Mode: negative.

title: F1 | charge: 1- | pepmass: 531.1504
59.0137 / 6 <C2H3O2->;
61.9882 / 3;
71.0138 / 3;
73.0294 / 2;
89.0244 / 1;
101.0244 / 1;
113.0243 / 1;
117.0346 / 35 <C8H5O->;
118.0379 / 1;
119.0502 / 14 <C8H7O->;
137.0607 / 1;
143.0500 / 2;
145.0294 / 100 <C9H5O2->;
146.0324 / 3;
163.0400 / 23 <C9H7O3->;
187.0400 / 4;
487.1606 / 45 <C25H27O10->;
488.1638 / 4
C26H27O12-; most likely C26H28O12 as [M-H]-. No structure assigned. (p = 0.98). Energy setting: 27.5.
Chance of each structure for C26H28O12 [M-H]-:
- COc1cc(C=CC(=O)OC2OC(CO)C(O)C(O)C2OC(=O)C=Cc2ccc(O)cc2)cc(OC)c1O (in silico) (0.06)
- COc1cc(C=CC(=O)OCC2OC(OC(=O)C=Cc3ccc(O)cc3)C(O)C(O)C2O)cc(OC)c1O (in silico) (0.05)
- COc1cc(C=CC(=O)OC2C(OC(=O)C=Cc3ccc(O)cc3)OC(CO)C(O)C2O)cc(OC)c1O (in silico) (0.04)
- something else (0.85)

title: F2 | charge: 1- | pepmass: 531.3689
56.9041 / 2;
59.0138 / 100 <C2H3O2->;
61.9882 / 8;
78.9589 / 6;
89.9836 / 2;
133.1499 / 2;
147.0451 / 3;
147.8121 / 2;
391.8947 / 2;
471.3477 / 67 <C30H47O4->;
472.3498 / 6;
473.3533 / 5
The ion is C32H51O6-. (p = 0.99). Energy setting: 27.5.

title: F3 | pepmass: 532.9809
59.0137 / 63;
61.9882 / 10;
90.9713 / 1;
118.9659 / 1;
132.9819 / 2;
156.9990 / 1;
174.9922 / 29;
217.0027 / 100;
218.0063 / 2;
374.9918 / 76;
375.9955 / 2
Not annotated. Energy setting: 27.5.

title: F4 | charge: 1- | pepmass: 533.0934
59.0138 / 16 <C2H3O2->;
61.9883 / 16;
71.0137 / 7 <C3H3O2->;
101.0244 / 4;
113.0242 / 4 <C5H5O3->;
117.0346 / 4 <C8H5O->;
123.0087 / 5;
124.0166 / 4;
145.0295 / 14 <C9H5O2->;
161.0247 / 9 <C9H5O3->;
163.0402 / 6 <C9H7O3->;
175.0403 / 6 <C10H7O3->;
187.0395 / 5;
190.0273 / 7;
205.0502 / 11 <C11H9O4->;
227.0348 / 28 <C13H7O4->;
229.0506 / 9 <C13H9O4->;
255.0297 / 58;
256.0353 / 5;
257.0449 / 6;
284.0325 / 81 <C15H8O6-•>;
285.0402 / 100 <C15H9O6->;
286.0434 / 5;
353.1032 / 10 <C20H17O6->;
356.0899 / 9;
371.1130 / 70;
489.1031 / 61;
501.1398 / 5
The ion is C24H21O14-. Likely class: Flavonoids. (p = 1.00). Energy setting: 27.5.

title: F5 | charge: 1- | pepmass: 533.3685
55.0187 / 1;
59.0138 / 100 <C2H3O2->;
61.9883 / 2;
71.0138 / 9 <C3H3O2->;
73.0295 / 4;
83.0138 / 4;
85.0295 / 6 <C4H5O2->;
95.0139 / 1;
99.0090 / 2;
101.0244 / 7 <C4H5O3->;
111.0090 / 1;
113.0244 / 4 <C5H5O3->;
143.0350 / 1;
161.0458 / 1;
283.2648 / 2;
329.3058 / 3;
473.3479 / 32 <C26H49O7->;
474.3528 / 3;
487.3427 / 3;
491.3585 / 24 <C26H51O8->;
492.3604 / 2;
533.3647 / 1 <C28H53O9- (precursor)>
The ion is C28H53O9-. Likely class: Glycerolipids. (p = 1.00). Energy setting: 27.5.

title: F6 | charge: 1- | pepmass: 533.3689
57.0344 / 1;
59.0137 / 100 <C2H3O2->;
61.9882 / 1;
71.0138 / 13 <C3H3O2->;
73.0294 / 4;
83.0138 / 2;
85.0295 / 7 <C4H5O2->;
89.0244 / 2;
95.0137 / 1;
99.0087 / 1;
101.0243 / 7 <C4H5O3->;
113.0244 / 7 <C5H5O3->;
143.0348 / 1;
161.0451 / 3;
329.3059 / 2;
473.3479 / 26 <C26H49O7->;
474.3531 / 2;
491.3585 / 24 <C26H51O8->;
492.3618 / 2;
533.3751 / 1 <C28H53O9- (precursor)>
The ion is C28H53O9-. Likely class: Glycerolipids. (p = 1.00). Energy setting: 27.5.

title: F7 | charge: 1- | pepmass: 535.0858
59.0138 / 10 <C2H3O2->;
61.9883 / 9;
71.0139 / 7 <C3H3O2->;
83.0137 / 6 <C4H3O2->;
99.0086 / 9 <C4H3O3->;
109.0295 / 11 <C6H5O2->;
139.0400 / 7 <C7H7O3->;
147.0448 / 6 <C9H7O2->;
149.0607 / 100 <C9H9O2->;
161.0242 / 11 <C9H5O3->;
163.0402 / 7 <C9H7O3->;
165.0555 / 8 <C9H9O3->;
175.0396 / 19 <C10H7O3->;
177.0191 / 15 <C9H5O4->;
193.0503 / 22 <C10H9O4->;
219.0297 / 41 <C11H7O5->;
233.0452 / 15 <C12H9O5->;
237.0402 / 69 <C11H9O6->;
277.0335 / 7 <C7H14ClO9->;
319.0461 / 5 <C15H11O8->;
337.0562 / 94;
381.0826 / 6;
399.0906 / 7;
439.0898 / 5 <C19H19O12->;
481.0987 / 15 <C21H21O13->;
499.1092 / 79 <C21H23O14->;
500.1105 / 6;
535.0856 / 7 <C21H24ClO14- (precursor)>
C21H24ClO14-; most likely C21H24O14 as [M+Cl]-. No structure assigned. (p = 0.96). Energy setting: 27.5.

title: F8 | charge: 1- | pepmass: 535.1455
59.0138 / 19 <C2H3O2->;
61.9883 / 18;
65.0396 / 22 <C5H5->;
69.0346 / 4 <C4H5O->;
71.0138 / 8 <C3H3O2->;
89.0245 / 4 <C3H5O3->;
93.0346 / 5 <C6H5O->;
101.0244 / 5 <C4H5O3->;
113.0245 / 5 <C5H5O3->;
117.0346 / 22 <C8H5O->;
119.0502 / 14 <C8H7O->;
121.0659 / 13 <C8H9O->;
139.0401 / 48 <C7H7O3->;
145.0294 / 100 <C9H5O2->;
161.0609 / 5 <C10H9O2->;
163.0400 / 12 <C9H7O3->;
165.0556 / 16 <C9H9O3->;
183.0661 / 16 <C9H11O4->;
205.0505 / 7 <C11H9O4->;
209.0454 / 17 <C10H9O5->;
235.0614 / 5 <C12H11O5->;
265.0716 / 13 <C13H13O6->;
325.0929 / 8 <C15H17O8->;
345.1189 / 13 <C15H21O9->;
373.1289 / 6 <C20H21O7->;
389.1088 / 40 <C16H21O11->;
491.1546 / 9;
535.1453 / 31 <C25H27O13- (precursor)>
The ion is C25H27O13-. (p = 0.99). Energy setting: 27.5.

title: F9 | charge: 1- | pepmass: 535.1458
59.0138 / 12 <C2H3O2->;
61.9883 / 4;
65.0396 / 21 <C5H5->;
71.0138 / 9 <C3H3O2->;
85.0293 / 4;
88.9880 / 19 <C2HO4->;
89.0243 / 4 <C3H5O3->;
93.0346 / 5 <C6H5O->;
101.0243 / 6 <C4H5O3->;
113.0246 / 5 <C5H5O3->;
117.0347 / 22 <C8H5O->;
119.0502 / 14 <C8H7O->;
121.0658 / 13 <C8H9O->;
139.0401 / 46 <C7H7O3->;
145.0294 / 100 <C9H5O2->;
161.0607 / 6 <C10H9O2->;
163.0400 / 14 <C9H7O3->;
165.0555 / 15 <C9H9O3->;
183.0659 / 14 <C9H11O4->;
205.0507 / 8 <C11H9O4->;
209.0453 / 15 <C10H9O5->;
235.0612 / 5 <C12H11O5->;
265.0712 / 11;
325.0915 / 7;
345.1182 / 10;
389.1088 / 38 <C16H21O11->;
491.1558 / 10 <C24H27O11->;
535.1451 / 23 <C25H27O13- (precursor)>
The ion is C25H27O13-. (p = 0.99). Energy setting: 27.5.

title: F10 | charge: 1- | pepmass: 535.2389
58.0059 / 2;
59.0138 / 100 <C2H3O2->;
61.9883 / 6;
71.0138 / 51 <C3H3O2->;
72.9930 / 4 <C2HO3->;
73.0294 / 10 <C3H5O2->;
83.0138 / 4 <C4H3O2->;
85.0295 / 15 <C4H5O2->;
87.0089 / 2;
89.0244 / 43 <C3H5O3->;
95.0138 / 5 <C5H3O2->;
99.0090 / 3;
101.0244 / 30 <C4H5O3->;
113.0244 / 37 <C5H5O3->;
119.0350 / 20 <C4H7O4->;
131.0351 / 3;
143.0349 / 5 <C6H7O4->;
149.0453 / 2;
161.0455 / 11 <C6H9O5->;
179.0560 / 9 <C6H11O6->;
298.0854 / 2;
313.1082 / 8;
313.1660 / 2;
373.1284 / 15;
475.2179 / 48;
476.2228 / 4;
493.2287 / 46 <C22H37O12->;
494.2321 / 4
The ion is C24H39O13-. (p = 0.99). Energy setting: 27.5.

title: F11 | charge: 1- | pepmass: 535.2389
58.0059 / 2;
59.0138 / 100 <C2H3O2->;
61.9883 / 6;
71.0138 / 51 <C3H3O2->;
72.9930 / 4 <C2HO3->;
73.0294 / 10 <C3H5O2->;
83.0138 / 4 <C4H3O2->;
85.0295 / 15 <C4H5O2->;
87.0089 / 2;
89.0244 / 43 <C3H5O3->;
95.0138 / 5 <C5H3O2->;
99.0090 / 3;
101.0244 / 30 <C4H5O3->;
113.0244 / 37 <C5H5O3->;
119.0350 / 20 <C4H7O4->;
131.0351 / 3;
143.0349 / 5 <C6H7O4->;
149.0453 / 2;
161.0455 / 11 <C6H9O5->;
179.0560 / 9 <C6H11O6->;
298.0854 / 2;
313.1082 / 8;
313.1660 / 2;
373.1284 / 15;
475.2179 / 48;
476.2228 / 4;
493.2287 / 46 <C22H37O12->;
494.2321 / 4
The ion is C24H39O13-. (p = 0.99). Energy setting: 27.5.

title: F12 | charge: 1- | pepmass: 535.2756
59.0138 / 100 <C2H3O2->;
61.9883 / 13;
69.0346 / 5 <C4H5O->;
71.0138 / 28 <C3H3O2->;
72.9931 / 2;
73.0294 / 31 <C3H5O2->;
83.0139 / 11 <C4H3O2->;
85.0295 / 10 <C4H5O2->;
89.0244 / 16 <C3H5O3->;
95.0140 / 3;
101.0244 / 38 <C4H5O3->;
113.0244 / 26 <C5H5O3->;
119.0349 / 9 <C4H7O4->;
131.0347 / 4 <C5H7O4->;
133.0295 / 7 <C8H5O2->;
135.0299 / 3;
135.0453 / 4;
143.0350 / 6 <C6H7O4->;
149.0454 / 9 <C5H9O5->;
161.0248 / 11 <C9H5O3->;
161.0453 / 23 <C6H9O5->;
171.1025 / 2;
179.0342 / 5;
179.0558 / 4 <C6H11O6->;
185.0090 / 3;
221.0661 / 6;
373.1286 / 2;
535.2744 / 6 <C25H43O12- (precursor)>
The ion is C25H43O12-. (p = 1.00). Energy setting: 27.5.

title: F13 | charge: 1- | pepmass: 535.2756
59.0138 / 100 <C2H3O2->;
61.9883 / 13;
69.0346 / 5 <C4H5O->;
71.0138 / 28 <C3H3O2->;
72.9931 / 2;
73.0294 / 31 <C3H5O2->;
83.0139 / 11 <C4H3O2->;
85.0295 / 10 <C4H5O2->;
89.0244 / 16 <C3H5O3->;
95.0140 / 3;
101.0244 / 38 <C4H5O3->;
113.0244 / 26 <C5H5O3->;
119.0349 / 9 <C4H7O4->;
131.0347 / 4 <C5H7O4->;
133.0295 / 7 <C8H5O2->;
135.0299 / 3;
135.0453 / 4;
143.0350 / 6 <C6H7O4->;
149.0454 / 9 <C5H9O5->;
161.0248 / 11 <C9H5O3->;
161.0453 / 23 <C6H9O5->;
171.1025 / 2;
179.0342 / 5;
179.0558 / 4 <C6H11O6->;
185.0090 / 3;
221.0661 / 6;
373.1286 / 2;
535.2744 / 6 <C25H43O12- (precursor)>
The ion is C25H43O12-. (p = 1.00). Energy setting: 27.5.

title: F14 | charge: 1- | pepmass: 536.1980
59.0137 / 40 <C2H3O2->;
61.9883 / 100;
71.0138 / 9 <C3H3O2->;
73.0294 / 10 <C3H5O2->;
83.0137 / 3;
85.0294 / 2;
89.0244 / 3;
101.0244 / 13 <C4H5O3->;
113.0244 / 6 <C5H5O3->;
119.0348 / 3;
124.0166 / 1;
125.0245 / 3;
131.0346 / 2;
143.0349 / 2;
149.0455 / 3;
149.9957 / 2;
161.0247 / 1;
161.0456 / 7 <C6H9O5->;
168.0061 / 4;
203.0561 / 1;
207.1379 / 2;
221.0667 / 2;
429.2127 / 5 <C21H33O9->
The ion is best explained as C22H34NO14-. Energy setting: 27.5.

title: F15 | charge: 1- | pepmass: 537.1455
55.0188 / 10 <C3H3O->;
59.0138 / 14 <C2H3O2->;
61.9881 / 4;
65.0396 / 27 <C5H5->;
69.0344 / 6 <C4H5O->;
71.0138 / 14 <C3H3O2->;
73.0293 / 3 <C3H5O2->;
75.0088 / 5 <C2H3O3->;
85.0294 / 9 <C4H5O2->;
89.0245 / 8 <C3H5O3->;
93.0346 / 5 <C6H5O->;
95.0501 / 3 <C6H7O->;
101.0243 / 8 <C4H5O3->;
113.0244 / 5 <C5H5O3->;
119.0346 / 3 <C4H7O4->;
119.0501 / 4 <C8H7O->;
121.0658 / 19 <C8H9O->;
139.0400 / 42 <C7H7O3->;
147.0299 / 8 <C5H7O5->;
165.0401 / 6 <C5H9O6->;
165.0553 / 23 <C9H9O3->;
183.0662 / 19 <C9H11O4->;
209.0450 / 6 <C10H9O5->;
327.1233 / 3;
345.1187 / 15;
375.1389 / 3;
389.1083 / 40;
537.1453 / 100 <C21H29O16- (precursor)>
C21H29O16-; most likely C21H30O16 as [M-H]-. No structure assigned. Likely class: Prenol lipids. (p = 0.99). Energy setting: 27.5.

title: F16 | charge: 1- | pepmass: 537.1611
59.0137 / 17 <C2H3O2->;
61.9883 / 5;
71.0137 / 8 <C3H3O2->;
73.0293 / 3;
85.0295 / 3;
89.0244 / 4;
101.0242 / 7 <C4H5O3->;
113.0245 / 5 <C5H5O3->;
133.0295 / 31 <C8H5O2->;
135.0452 / 29 <C8H7O2->;
137.0243 / 5 <C7H5O3->;
161.0243 / 100 <C9H5O3->;
162.0279 / 3;
165.0192 / 6 <C8H5O4->;
166.0273 / 2;
175.0402 / 3;
177.0558 / 4;
179.0349 / 24 <C9H7O4->;
203.0348 / 14 <C11H7O4->;
221.0455 / 4;
281.0662 / 4;
323.0769 / 3;
341.0872 / 16;
475.1234 / 4;
477.2330 / 14;
495.2443 / 4;
505.1349 / 58 <C24H25O12->;
506.1381 / 5
C25H29O13-; most likely C25H30O13 as [M-H]-. No structure assigned. (p = 1.00). Energy setting: 27.5.

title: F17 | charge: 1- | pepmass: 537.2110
59.0138 / 94 <C2H3O2->;
61.9883 / 69;
65.0396 / 23 <C5H5->;
71.0138 / 48 <C3H3O2->;
73.0294 / 15 <C3H5O2->;
83.0137 / 18 <C4H3O2->;
85.0294 / 15 <C4H5O2->;
89.0244 / 68 <C3H5O3->;
99.0087 / 14 <C4H3O3->;
101.0244 / 50 <C4H5O3->;
113.0244 / 19 <C5H5O3->;
119.0347 / 13 <C4H7O4->;
121.0658 / 15 <C8H9O->;
125.0242 / 17 <C6H5O3->;
133.0294 / 15 <C8H5O2->;
135.0449 / 18 <C8H7O2->;
139.0400 / 45 <C7H7O3->;
145.0294 / 14 <C9H5O2->;
149.0455 / 65 <C5H9O5->;
151.0034 / 33;
161.0242 / 41 <C9H5O3->;
165.0562 / 20 <C9H9O3->;
179.0350 / 16 <C9H7O4->;
209.0455 / 20 <C10H9O5->;
251.0764 / 14;
357.1341 / 20 <C14H26ClO8->;
505.1336 / 16;
537.2091 / 100 <C24H38ClO11- (precursor)>
The ion is C24H38ClO11-. (p = 0.96). Energy setting: 27.5.

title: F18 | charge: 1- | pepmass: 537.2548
55.0186 / 1 <C3H3O->;
57.0344 / 1 <C3H5O->;
58.0058 / 1;
59.0137 / 26 <C2H3O2->;
61.9882 / 3;
69.0346 / 1;
71.0138 / 19 <C3H3O2->;
72.9929 / 1;
73.0294 / 2 <C3H5O2->;
83.0138 / 2 <C4H3O2->;
85.0294 / 11 <C4H5O2->;
87.0086 / 1 <C3H3O3->;
89.0244 / 14 <C3H5O3->;
95.0139 / 3 <C5H3O2->;
99.0086 / 1;
101.0244 / 10 <C4H5O3->;
113.0244 / 19 <C5H5O3->;
119.0349 / 4 <C4H7O4->;
125.0246 / 1;
135.0460 / 1;
161.0453 / 1;
165.0555 / 1 <C9H9O3->;
183.1380 / 1;
195.1387 / 7 <C12H19O2->;
213.1494 / 4 <C12H21O3->;
357.1919 / 1 <C18H29O7->;
375.2018 / 12;
537.2549 / 100 <C24H41O13- (precursor)>
The ion is C24H41O13-. (p = 1.00). Energy setting: 27.5.

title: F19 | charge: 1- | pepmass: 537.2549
57.0345 / 3;
59.0138 / 100 <C2H3O2->;
61.9883 / 9;
71.0138 / 42 <C3H3O2->;
73.0294 / 12 <C3H5O2->;
83.0138 / 7 <C4H3O2->;
85.0295 / 21 <C4H5O2->;
87.0088 / 3;
89.0244 / 19 <C3H5O3->;
95.0139 / 5 <C5H3O2->;
97.0294 / 2;
99.0088 / 4 <C4H3O3->;
101.0244 / 28 <C4H5O3->;
111.0087 / 3;
113.0245 / 26 <C5H5O3->;
119.0351 / 8 <C4H7O4->;
125.0245 / 4;
143.0347 / 4;
159.0299 / 2;
161.0249 / 3;
161.0453 / 6 <C6H9O5->;
315.1809 / 4;
333.1922 / 6 <C16H29O7->;
477.2339 / 100 <C22H37O11->;
478.2370 / 9;
495.2444 / 67 <C22H39O12->;
496.2482 / 5;
537.2612 / 3 <C24H41O13- (precursor)>
The ion is C24H41O13-. (p = 1.00). Energy setting: 27.5.

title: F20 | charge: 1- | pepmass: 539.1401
59.0139 / 13 <C2H3O2->;
61.9882 / 11;
65.0396 / 29 <C5H5->;
68.9981 / 9 <C3HO2->;
69.0345 / 8 <C4H5O->;
71.0138 / 12 <C3H3O2->;
75.0085 / 9 <C2H3O3->;
99.0085 / 7 <C4H3O3->;
108.0219 / 10 <C6H4O2-•>;
109.0294 / 10 <C6H5O2->;
121.0661 / 13 <C8H9O->;
123.0451 / 13 <C7H7O2->;
139.0401 / 100 <C7H7O3->;
152.0110 / 8;
153.0195 / 18 <C7H5O4->;
165.0556 / 24 <C9H9O3->;
167.0349 / 32 <C8H7O4->;
183.0660 / 17 <C9H11O4->;
195.0300 / 10 <C9H7O5->;
205.0509 / 10 <C11H9O4->;
209.0453 / 52 <C10H9O5->;
255.0515 / 8 <C11H11O7->;
269.0667 / 12 <C12H13O7->;
329.0877 / 9 <C14H17O9->;
345.1187 / 9;
389.1075 / 8;
495.1489 / 31;
539.1396 / 63 <C24H27O14- (precursor)>
The ion is C24H27O14-. (p = 0.99). Energy setting: 27.5.

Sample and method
Species named by the depositors: Forsythia viridissima
Acquired on: Q Exactive
Dataset: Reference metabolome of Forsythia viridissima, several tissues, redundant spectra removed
